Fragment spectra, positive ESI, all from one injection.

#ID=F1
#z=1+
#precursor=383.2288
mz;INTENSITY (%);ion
69.893;3.1;
70.066;100.0;C4H8N+
86.097;21.6;C5H12N+
116.071;22.2;C5H10NO2+
127.087;85.6;C6H11N2O+
155.081;77.3;C7H11N2O2+
163.039;3.0;
229.155;3.5;
240.171;15.4;C12H22N3O2+ (loss of C6H9NO3)
259.151;2.1;
268.166;29.8;C13H22N3O3+ (loss of C5H9NO2)
274.139;2.5;
303.179;7.5;
321.189;10.0;
365.218;3.6;
383.232;7.8;C18H31N4O5+ precursor
Annotation: Ion C18H31N4O5+, likely [M+H]+ of C18H30N4O5; structure open. Energy setting: 27.5.
Candidates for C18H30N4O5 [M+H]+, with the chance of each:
  0.21 CCC(C)C(NC(=O)C1CCCN1C(=O)CN)C(=O)N1CCCC1C(=O)O
  0.08 CC(C)CC(NC(=O)C1CCCN1C(=O)CN)C(=O)N1CCCC1C(=O)O (in silico)
  0.71 something else

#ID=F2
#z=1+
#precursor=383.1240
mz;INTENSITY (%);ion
56.966;9.3;
100.991;2.6;
110.976;2.2;
128.986;2.1;
163.039;4.5;C9H7O3+
190.986;2.5;
208.997;2.7;
223.028;5.0;
232.076;6.0;C16H10NO+ (loss of C4H9NO5)
241.038;6.2;C13H7NO4+•
246.091;3.0;C17H12NO+ (loss of C3H7NO5)
250.086;2.5;C16H12NO2+ (loss of C4H7NO4)
252.073;2.7;
256.076;3.4;C18H10NO+ (loss of C2H9NO5)
260.072;2.4;C17H10NO2+ (loss of C3H9NO4)
274.086;3.2;C18H12NO2+ (loss of C2H7NO4)
276.102;8.7;C18H14NO2+ (loss of C2H5NO4)
278.081;24.0;C17H12NO3+ (loss of C3H7NO3)
284.070;2.2;
285.028;2.7;
288.066;2.2;C18H10NO3+ (loss of C2H9NO3)
290.082;7.1;C18H12NO3+ (loss of C2H7NO3)
292.098;2.3;C18H14NO3+ (loss of C2H5NO3)
301.097;2.5;C19H13N2O2+ (loss of CH6O4)
302.081;51.5;C19H12NO3+ (loss of CH7NO3)
319.108;17.1;C19H15N2O3+ (loss of CH2O2 + H2O)
365.114;2.4;C20H17N2O5+ (loss of H2O)
383.124;100.0;C20H19N2O6+ precursor
Annotation: Ion C20H19N2O6+, likely [M+H]+ of C20H18N2O6; structure open. Energy setting: 27.5.

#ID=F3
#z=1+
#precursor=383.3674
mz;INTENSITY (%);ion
55.055;20.9;C4H7+
57.071;31.2;C4H9+
67.055;45.7;C5H7+
69.071;30.8;C5H9+
71.086;15.2;C5H11+
79.055;21.0;C6H7+
81.071;64.6;C6H9+
83.086;29.0;C6H11+
91.055;25.1;C7H7+
93.071;44.9;C7H9+
95.086;76.5;C7H11+
97.102;22.2;C7H13+
105.070;47.9;C8H9+
107.086;44.8;C8H11+
109.102;58.0;C8H13+
119.086;32.7;C9H11+
121.101;23.9;C9H13+
123.117;21.3;C9H15+
133.101;32.6;C10H13+
135.117;48.5;C10H15+
137.133;14.9;C10H17+
145.101;11.8;C11H13+
147.117;68.3;C11H15+
149.132;22.5;C11H17+
161.133;64.5;C12H17+
175.148;21.1;C13H19+
189.164;12.4;C14H21+ (loss of C14H26)
383.369;100.0;C28H47+ precursor
Annotation: The ion is C28H47+. Energy setting: 27.5.
Candidates, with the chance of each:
  0.26 Campesterol, CC(C)C(C)CCC(C)C1CCC2C3CC=C4CC(O)CCC4(C)C3CCC12C as [M+H-H2O]+
  0.04 6alpha-hydroxycampestanol, CC(C)C(C)CCC(C)C1CCC2C3CC(O)C4CC(O)CCC4(C)C3CCC12C as [M+H-2H2O]+
  0.70 something else

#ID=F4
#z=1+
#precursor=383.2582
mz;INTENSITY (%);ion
67.055;23.8;
79.055;26.9;C6H7+
81.071;33.6;C6H9+
91.055;49.4;C7H7+
93.070;100.0;C7H9+
95.050;28.1;
95.086;29.2;C7H11+
105.070;82.7;C8H9+
107.086;45.7;C8H11+
109.065;21.1;
119.086;48.6;C9H11+
121.102;44.7;C9H13+
123.081;32.7;C8H11O+
131.086;31.8;C10H11+
133.101;28.6;C10H13+
135.081;23.1;C9H11O+
142.078;22.0;C11H10+•
143.086;24.1;C11H11+
145.101;36.0;C11H13+
147.081;25.1;C10H11O+
149.097;28.7;C10H13O+
151.075;37.2;C9H11O2+
157.101;36.0;C12H13+
165.091;33.5;
175.112;21.0;C12H15O+
203.143;29.7;C14H19O+ (loss of C11H16O2)
221.154;70.6;
383.258;73.9;C25H35O3+ precursor
Annotation: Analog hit: terpestacin | CC1=CCC2(C)C(=O)C(O)=C(C(C)CO)C2CC=C(C)C(O)CCC(C)=CCC1 | [M+H-H2O]+ | delta -2.0157 | -H2. 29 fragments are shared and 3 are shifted. That gives C25H35O3+. The formula is firmer than the structure. Energy setting: 27.5.

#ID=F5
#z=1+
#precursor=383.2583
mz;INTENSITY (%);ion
67.055;37.7;C5H7+
79.055;29.3;C6H7+
81.071;42.6;C6H9+
91.055;55.4;C7H7+
93.070;100.0;C7H9+
95.050;23.7;C6H7O+
95.086;43.7;C7H11+
105.070;81.3;C8H9+
107.086;45.4;C8H11+
109.065;23.1;C7H9O+
119.086;59.8;C9H11+
121.102;50.7;C9H13+
123.081;29.3;C8H11O+
131.086;37.7;C10H11+
133.101;30.7;C10H13+
135.081;29.5;C9H11O+
143.086;24.9;C11H11+
145.101;44.0;C11H13+
147.080;29.6;C10H11O+
149.096;34.2;C10H13O+
151.076;39.8;
157.101;40.0;C12H13+
161.096;26.6;C11H13O+
165.091;52.6;
175.111;23.3;C12H15O+
203.143;31.5;C14H19O+ (loss of C11H16O2)
221.154;91.3;
383.257;83.8;C25H35O3+ precursor
Annotation: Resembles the [M+H-H2O]+ spectrum of 5-[2-(furan-3-yl)ethyl]-8-hydroxy-5,6,8a-trimethyl-3,4,4a,6,7,8-hexahydronaphthalene-1-carboxylic acid (CC1CC(O)C2(C)C(C(=O)O)=CCCC2C1(C)CCc1ccoc1, m/z 315.1955); the precursor differs by +C5H8. 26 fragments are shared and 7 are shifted. Ion formula C25H35O3+. The formula is firmer than the structure. Energy setting: 27.5.

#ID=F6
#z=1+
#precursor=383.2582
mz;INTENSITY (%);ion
67.055;36.4;C5H7+
79.055;34.8;C6H7+
81.071;36.3;C6H9+
91.055;40.4;C7H7+
93.071;100.0;C7H9+
95.050;27.2;C6H7O+
95.086;42.7;C7H11+
105.070;85.7;C8H9+
107.086;36.7;C8H11+
109.065;27.5;C7H9O+
109.102;33.3;C8H13+
119.086;65.9;C9H11+
121.102;51.8;C9H13+
123.081;29.4;C8H11O+
131.086;29.1;C10H11+
133.101;32.4;C10H13+
143.086;29.2;C11H11+
145.102;38.5;C11H13+
147.081;26.8;C10H11O+
149.096;27.9;C10H13O+
151.075;44.3;C9H11O2+
157.101;42.6;C12H13+
161.096;22.7;C11H13O+
165.091;43.8;C10H13O2+
185.133;25.1;C14H17+ (loss of C11H18O3)
203.143;30.4;C14H19O+ (loss of C11H16O2)
221.154;81.6;C14H21O2+ (loss of C11H14O)
383.258;73.4;C25H35O3+ precursor
Annotation: The ion is C25H35O3+. Energy setting: 27.5.

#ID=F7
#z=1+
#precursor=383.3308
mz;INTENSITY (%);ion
55.055;15.1;C4H7+
67.055;20.0;C5H7+
69.071;23.4;C5H9+
79.055;13.3;C6H7+
81.071;42.8;C6H9+
83.086;12.6;C6H11+
91.054;11.7;C7H7+
93.070;19.7;C7H9+
95.086;54.6;C7H11+
105.070;18.6;C8H9+
107.086;26.2;C8H11+
109.102;28.4;C8H13+
119.086;26.2;C9H11+
121.102;28.0;C9H13+
123.117;20.4;C9H15+
131.086;12.6;C10H11+
133.101;21.2;C10H13+
135.117;13.7;C10H15+
137.133;14.6;C10H17+
145.101;16.8;C11H13+
147.117;14.8;C11H15+
149.133;13.7;C11H17+
159.117;22.1;C12H15+
161.133;11.8;C12H17+
173.132;14.4;C13H17+
175.149;11.1;C13H19+
365.320;21.6;
383.331;100.0;C27H43O+ precursor
Annotation: The ion is C27H43O+. Energy setting: 27.5.

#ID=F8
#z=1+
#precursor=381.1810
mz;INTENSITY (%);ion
121.052;7.8;
132.045;2.8;
149.071;2.9;
161.071;15.4;C9H9N2O+
162.079;100.0;C9H10N2O+•
284.116;5.9;
381.181;52.6;C22H25N2O4+ precursor
Annotation: Ion C22H25N2O4+, likely [M+H]+ of C22H24N2O4; structure open. Energy setting: 27.5.
Candidates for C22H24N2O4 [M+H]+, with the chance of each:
  0.20 CCc1ccc(C(=O)C(C)OC(=O)CCc2c(C)[nH]c(=O)c(C#N)c2C)cc1
  0.15 Cc1[nH]c(=O)c(C#N)c(C)c1CCC(=O)OCC(=O)c1ccc(C(C)C)cc1
  0.15 CCCc1ccc(C(=O)COC(=O)CCc2c(C)[nH]c(=O)c(C#N)c2C)cc1
  0.12 Cc1ccc(C)c(C(=O)C(C)OC(=O)CCc2c(C)[nH]c(=O)c(C#N)c2C)c1
  0.08 CCCN1C(=O)CCc2cc(NC(=O)CCc3ccc(C(=O)O)cc3)ccc21
  0.30 something else

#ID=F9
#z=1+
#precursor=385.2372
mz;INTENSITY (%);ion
79.055;22.8;C6H7+
81.071;24.8;C6H9+
91.055;25.0;C7H7+
93.071;32.8;C7H9+
95.086;26.4;C7H11+
105.070;41.1;C8H9+
107.086;44.8;C8H11+
109.065;14.9;C7H9O+
111.081;19.4;C7H11O+
119.086;45.1;C9H11+
123.081;42.6;C8H11O+
131.086;41.2;C10H11+
133.101;24.0;C10H13+
135.081;15.5;C9H11O+
135.117;21.6;C10H15+
137.060;29.4;C8H9O2+
145.101;39.7;C11H13+
149.096;17.6;C10H13O+
151.075;75.1;C9H11O2+
159.081;20.3;C11H11O+
159.117;46.0;C12H15+
163.112;32.5;C11H15O+
177.091;22.9;C11H13O2+
177.127;28.1;C12H17O+
187.112;38.4;C13H15O+ (loss of C11H18O3)
205.122;49.2;C13H17O2+ (loss of C11H16O2)
286.192;20.7;
385.237;100.0;C24H33O4+ precursor
Annotation: The ion is C24H33O4+. Energy setting: 27.5.

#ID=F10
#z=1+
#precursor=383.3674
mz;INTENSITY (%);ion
55.055;21.3;C4H7+
57.071;20.5;C4H9+
67.055;42.0;C5H7+
69.071;33.3;C5H9+
71.086;14.3;C5H11+
79.055;24.8;C6H7+
81.071;84.9;C6H9+
83.086;23.3;C6H11+
91.055;23.9;C7H7+
93.071;46.6;C7H9+
95.050;14.7;
95.086;100.0;C7H11+
97.102;15.8;C7H13+
105.070;40.7;C8H9+
107.086;45.9;C8H11+
109.102;69.4;C8H13+
119.086;35.9;C9H11+
121.102;28.0;C9H13+
123.081;38.6;
123.117;18.4;C9H15+
133.102;33.6;C10H13+
135.117;46.4;C10H15+
147.117;69.3;C11H15+
149.133;26.4;C11H17+
161.133;49.5;C12H17+
175.148;20.1;C13H19+
189.164;16.8;C14H21+ (loss of C14H26)
383.367;99.1;C28H47+ precursor
Annotation: The ion is C28H47+. Energy setting: 27.5.
Candidates, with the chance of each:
  0.26 Campesterol, CC(C)C(C)CCC(C)C1CCC2C3CC=C4CC(O)CCC4(C)C3CCC12C as [M+H-H2O]+
  0.04 6alpha-hydroxycampestanol, CC(C)C(C)CCC(C)C1CCC2C3CC(O)C4CC(O)CCC4(C)C3CCC12C as [M+H-2H2O]+
  0.70 something else

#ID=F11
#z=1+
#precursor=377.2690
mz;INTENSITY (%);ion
55.055;18.2;C4H7+
67.055;46.9;C5H7+
79.055;33.2;C6H7+
81.071;45.0;C6H9+
91.055;74.7;C7H7+
93.070;39.0;C7H9+
95.086;27.8;C7H11+
105.070;49.3;C8H9+
117.070;54.1;C9H9+
119.086;30.5;C9H11+
129.055;28.0;C6H9O3+
129.070;31.6;C10H9+
131.086;69.3;C10H11+
133.101;21.8;C10H13+
141.070;33.3;C11H9+
143.086;25.1;C11H11+
145.101;54.0;C11H13+
157.101;23.8;C12H13+
159.117;26.6;C12H15+
169.101;39.4;C13H13+
173.133;18.6;C13H17+
183.117;29.3;C14H15+ (loss of C9H22O4)
201.128;18.3;C14H17O+ (loss of C9H20O3)
201.164;22.4;C15H21+ (loss of C8H16O4)
243.211;38.6;C18H27+ (loss of C5H10O4)
267.211;47.9;C20H27+ (loss of C3H10O4)
285.221;100.0;C20H29O+ (loss of C3H8O3)
377.269;94.3;C23H37O4+ precursor
Annotation: The ion is C23H37O4+. Energy setting: 27.5.

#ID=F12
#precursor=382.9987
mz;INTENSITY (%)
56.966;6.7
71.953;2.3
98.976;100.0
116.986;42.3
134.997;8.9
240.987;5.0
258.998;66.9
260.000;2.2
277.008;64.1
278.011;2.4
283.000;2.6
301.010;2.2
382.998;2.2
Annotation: Not annotated. Energy setting: 27.5.

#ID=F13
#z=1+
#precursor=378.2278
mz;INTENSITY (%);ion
69.071;3.3;
70.066;2.6;
79.055;2.4;
97.065;10.5;C6H9O+
147.068;12.5;C9H9NO+•
159.081;2.6;
176.071;3.1;
176.108;6.8;C11H14NO+
177.079;10.3;C10H11NO2+•
189.092;2.2;
199.076;2.2;
202.123;9.2;C13H16NO+ (loss of C8H16O4)
204.102;5.6;C12H14NO2+ (loss of C9H18O3)
206.118;3.3;
229.107;4.0;C11H17O5+ (loss of C10H15N)
230.154;3.6;
231.139;3.0;
258.149;17.6;C16H20NO2+ (loss of C5H12O3)
273.136;19.2;C16H19NO3+•
302.175;85.4;C18H24NO3+ (loss of C3H8O2)
303.179;3.2;
305.162;8.0;
316.191;8.6;C19H26NO3+ (loss of C2H6O2)
328.191;3.2;
334.201;100.0;C19H28NO4+ (loss of C2H4O)
335.205;3.6;
360.218;8.1;C21H30NO4+ (loss of H2O)
378.228;48.6;C21H32NO5+ precursor
Annotation: Tentative composition C21H32NO5+. Energy setting: 27.5.

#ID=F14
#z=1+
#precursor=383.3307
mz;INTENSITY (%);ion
55.055;2.4;
67.055;11.5;C5H7+
79.055;3.9;
81.071;8.1;C6H9+
91.055;3.0;
93.070;16.7;C7H9+
95.050;4.9;C6H7O+
95.086;22.7;C7H11+
105.070;9.3;C8H9+
107.086;3.6;
109.102;4.1;C8H13+
121.101;3.5;
123.081;100.0;C8H11O+
123.117;2.1;
149.133;2.1;
383.331;41.8;C27H43O+ precursor
Annotation: The ion is C27H43O+. Energy setting: 27.5.
Candidates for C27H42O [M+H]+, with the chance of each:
  0.14 CC(C)CCCC(C)C1CCC2C3=CC=C4CC(=O)CCC4(C)C3CCC21C
  0.07 3,5-cholestadien-7-one, CC(C)CCCC(C)C1CCC2C3C(=O)C=C4C=CCCC4(C)C3CCC12C
  0.79 something else

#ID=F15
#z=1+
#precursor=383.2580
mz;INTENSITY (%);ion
67.055;26.1;C5H7+
79.055;26.1;C6H7+
81.071;36.5;C6H9+
91.055;52.2;C7H7+
93.071;98.5;C7H9+
95.050;24.5;C6H7O+
95.086;44.9;C7H11+
105.070;84.7;C8H9+
107.086;47.4;C8H11+
109.065;28.9;C7H9O+
119.086;54.8;C9H11+
121.101;47.3;C9H13+
123.081;36.4;C8H11O+
131.086;29.0;C10H11+
133.101;38.7;C10H13+
143.086;31.8;C11H11+
145.101;36.1;C11H13+
147.080;23.9;C10H11O+
149.096;29.3;C10H13O+
151.076;41.5;
157.102;44.1;C12H13+
161.096;25.5;C11H13O+
165.091;41.9;
175.112;27.3;C12H15O+
185.133;27.3;C14H17+ (loss of C11H18O3)
203.143;36.0;C14H19O+ (loss of C11H16O2)
221.154;76.2;
383.258;100.0;C25H35O3+ precursor
Annotation: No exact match. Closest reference: 5-[2-(furan-3-yl)ethyl]-8-hydroxy-5,6,8a-trimethyl-3,4,4a,6,7,8-hexahydronaphthalene-1-carboxylic acid, CC1CC(O)C2(C)C(C(=O)O)=CCCC2C1(C)CCc1ccoc1 ([M+H-H2O]+ 315.1955), shifted by +68.0626 (+C5H8). (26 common, 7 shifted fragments) That gives C25H35O3+. The formula is firmer than the structure. Energy setting: 27.5.

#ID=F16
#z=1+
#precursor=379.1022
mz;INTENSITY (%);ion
61.029;26.8;C2H5O2+
68.998;42.2;C3HO2+
87.008;28.0;C3H3O3+
115.054;33.7;C9H7+
129.018;35.9;C5H5O4+
131.049;26.5;C9H7O+
137.060;42.8;C8H9O2+
141.070;38.1;C11H9+
143.050;38.6;C10H7O+
151.039;59.4;C8H7O3+
161.060;64.4;C10H9O2+
163.075;21.7;C10H11O2+
169.065;62.2;C12H9O+
171.044;35.1;C11H7O2+
175.075;46.7;C11H11O2+
187.076;32.4;C12H11O2+ (loss of C6H8O7)
197.060;78.1;C13H9O2+ (loss of C5H10O7)
201.091;35.0;C13H13O2+ (loss of C5H6O7)
203.070;100.0;C12H11O3+ (loss of C6H8O6)
205.086;36.1;C12H13O3+ (loss of C6H6O6)
215.070;30.1;
229.086;88.7;C14H13O3+ (loss of C4H6O6)
231.065;73.1;C13H11O4+ (loss of C5H8O5)
233.081;57.0;C13H13O4+ (loss of C5H6O5)
257.081;74.8;C15H13O4+ (loss of C3H6O5)
275.091;86.7;C15H15O5+ (loss of C3H4O4)
289.107;32.9;
379.099;25.4;C18H19O9+ precursor
Annotation: Ion C18H19O9+, likely [M+H]+ of C18H18O9; structure open. Energy setting: 27.5.

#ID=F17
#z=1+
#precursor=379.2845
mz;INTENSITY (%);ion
67.055;74.7;C5H7+
69.071;26.6;C5H9+
79.055;64.3;C6H7+
81.071;70.8;C6H9+
91.055;79.8;C7H7+
93.070;75.7;C7H9+
95.086;52.0;C7H11+
105.070;65.3;C8H9+
107.086;36.5;C8H11+
117.070;22.0;C9H9+
119.086;72.1;C9H11+
121.101;55.8;C9H13+
129.070;20.8;C10H9+
131.086;36.7;C10H11+
133.101;53.7;C10H13+
135.117;20.9;C10H15+
143.086;21.9;C11H11+
145.101;23.7;C11H13+
147.117;27.7;C11H15+
171.117;28.4;C13H15+
175.148;20.7;C13H19+
185.133;28.3;C14H17+ (loss of C9H22O4)
189.164;23.0;C14H21+ (loss of C9H18O4)
203.180;45.6;C15H23+ (loss of C8H16O4)
245.227;27.2;C18H29+ (loss of C5H10O4)
269.227;63.4;C20H29+ (loss of C3H10O4)
287.237;100.0;C20H31O+ (loss of C3H8O3)
379.285;72.7;C23H39O4+ precursor
Annotation: The ion is C23H39O4+. Energy setting: 27.5.

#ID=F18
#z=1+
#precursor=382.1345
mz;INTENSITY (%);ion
62.061;4.5;C2H8NO+
69.034;9.4;C4H5O+
70.030;4.8;C3H4NO+
70.066;6.2;C4H8N+
81.034;8.9;C5H5O+
84.082;6.0;C5H10N+
85.029;19.7;C4H5O2+
87.008;8.4;C3H3O3+
88.040;98.3;C3H6NO2+
91.055;4.9;C7H7+
97.029;5.6;C5H5O2+
99.045;5.8;C5H7O2+
99.081;7.0;C6H11O+
109.029;4.8;C6H5O2+
116.071;16.0;C5H10NO2+
127.040;13.4;C6H7O3+
134.081;100.0;C5H12NO3+
136.062;5.1;
137.060;10.4;C8H9O2+
147.044;6.7;C9H7O2+
220.097;39.6;C12H14NO3+ (loss of C2H10O8)
229.110;4.4;
258.149;5.3;
293.091;12.5;
302.174;15.0;
320.186;11.3;
339.095;5.3;
364.212;7.3;
Annotation: Ion C14H24NO11+, likely [M+H]+ of C14H23NO11; structure open. Energy setting: 27.5.
Candidates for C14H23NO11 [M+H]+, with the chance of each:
  0.13 CCOC(=O)NCCOC1OC(COC(=O)CC(=O)O)C(O)C(O)C1O (in silico)
  0.87 something else

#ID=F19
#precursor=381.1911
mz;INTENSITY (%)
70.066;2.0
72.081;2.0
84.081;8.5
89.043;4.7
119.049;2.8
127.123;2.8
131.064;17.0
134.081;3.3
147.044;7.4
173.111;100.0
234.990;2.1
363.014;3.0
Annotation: Unknown. Energy setting: 27.5.

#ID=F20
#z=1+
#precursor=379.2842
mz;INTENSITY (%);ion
67.055;68.6;C5H7+
69.071;23.2;C5H9+
79.055;52.9;C6H7+
81.071;60.9;C6H9+
91.055;76.0;C7H7+
93.070;70.6;C7H9+
95.086;48.9;C7H11+
105.070;55.7;C8H9+
107.086;36.9;C8H11+
117.070;20.4;C9H9+
119.086;58.4;C9H11+
121.101;52.0;C9H13+
131.086;33.9;C10H11+
133.101;48.2;C10H13+
145.101;22.2;C11H13+
147.117;31.7;C11H15+
157.101;18.7;C12H13+
161.133;19.7;C12H17+
171.117;27.9;C13H15+
175.148;21.7;C13H19+
185.133;26.8;C14H17+ (loss of C9H22O4)
189.164;21.6;C14H21+ (loss of C9H18O4)
203.180;46.7;C15H23+ (loss of C8H16O4)
245.227;25.6;C18H29+ (loss of C5H10O4)
259.242;19.0;C19H31+ (loss of C4H8O4)
269.227;62.2;C20H29+ (loss of C3H10O4)
287.237;100.0;C20H31O+ (loss of C3H8O3)
379.285;74.7;C23H39O4+ precursor
Annotation: The ion is C23H39O4+. Energy setting: 27.5.

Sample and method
Species named by the depositors: Adiantum capillus-veneris
Acquired on: Q Exactive
Study: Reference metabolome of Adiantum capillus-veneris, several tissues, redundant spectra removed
